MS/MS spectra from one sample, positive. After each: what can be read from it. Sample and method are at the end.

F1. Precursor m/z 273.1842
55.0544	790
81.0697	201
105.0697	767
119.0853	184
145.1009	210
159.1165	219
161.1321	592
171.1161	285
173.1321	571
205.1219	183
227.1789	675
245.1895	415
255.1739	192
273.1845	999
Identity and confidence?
Ion formula C18H25O2+; adduct and structure open. Confidence 1.00. Observed at 6.0 min.
Assigned peaks: 273.1845 C18H25O2+ (precursor) | 255.1739 C18H23O+ (loss of H2O) | 245.1895 C17H25O+ (loss of CO) | 227.1789 C17H23+ (loss of CH2O2) | 205.1219 C13H17O2+ (loss of C5H8) | 173.1321 C13H17+ (loss of C5H8O2) | 171.1161 C13H15+ (loss of C5H10O2) | 161.1321 C12H17+ (loss of C6H8O2) | 159.1165 C12H15+ (loss of C6H10O2) | 145.1009 C11H13+ (loss of C7H12O2) | 119.0853 C9H11+ (loss of C9H14O2) | 105.0697 C8H9+ (loss of C10H16O2) | 81.0697 C6H9+ (loss of C12H16O2) | 55.0544 C4H7+

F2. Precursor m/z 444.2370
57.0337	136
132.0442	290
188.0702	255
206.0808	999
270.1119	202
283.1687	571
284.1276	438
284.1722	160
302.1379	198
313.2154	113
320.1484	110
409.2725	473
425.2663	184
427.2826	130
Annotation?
Ion formula C25H34NO6+; adduct and structure open. Confidence 0.94. Observed at 6.1 min.
Assigned peaks: 320.1484 C17H22NO5+ (loss of C8H12O) | 313.2154 C21H29O2+ (loss of C4H5NO4) | 302.1379 C17H20NO4+ (loss of C8H14O2) | 284.1276 C17H18NO3+ (loss of C8H16O3) | 283.1687 C19H23O2+ (loss of C6H11NO4) | 270.1119 C16H16NO3+ (loss of C9H18O3) | 206.0808 C11H12NO3+ | 188.0702 C11H10NO2+ | 132.0442 C8H6NO+ | 57.0337 C3H5O+

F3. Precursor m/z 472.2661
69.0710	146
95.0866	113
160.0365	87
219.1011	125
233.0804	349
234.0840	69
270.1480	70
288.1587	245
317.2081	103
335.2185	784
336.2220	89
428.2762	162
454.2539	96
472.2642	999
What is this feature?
Likely formula C25H39NO6 ([M+Na]+, ion C25H39NNaO6+). Confidence 0.95. Observed at 5.8 min.
Assigned peaks: 472.2642 C25H39NNaO6+ (precursor) | 428.2762 C24H39NNaO4+ (loss of CO2) | 335.2185 C18H32NaO4+ (loss of C7H7NO2) | 317.2081 C18H30NaO3+ (loss of C7H9NO3) | 288.1587 C17H22NO3+ (loss of C8H17NaO3) | 270.1480 C17H20NO2+ | 233.0804 C13H13O4+ | 219.1011 C13H15O3+ | 160.0365 C7H7NNaO2+

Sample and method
Organism or sample type: Alternaria
Acquired on: Q Exactive
Method: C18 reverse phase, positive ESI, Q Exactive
Time: 3 weeks
Material: fungal culture extract
Extract: ethyl acetate
Data set: Chemical and Genetic Fungal Diversity
Tags: LCMS, ALTERNARIA
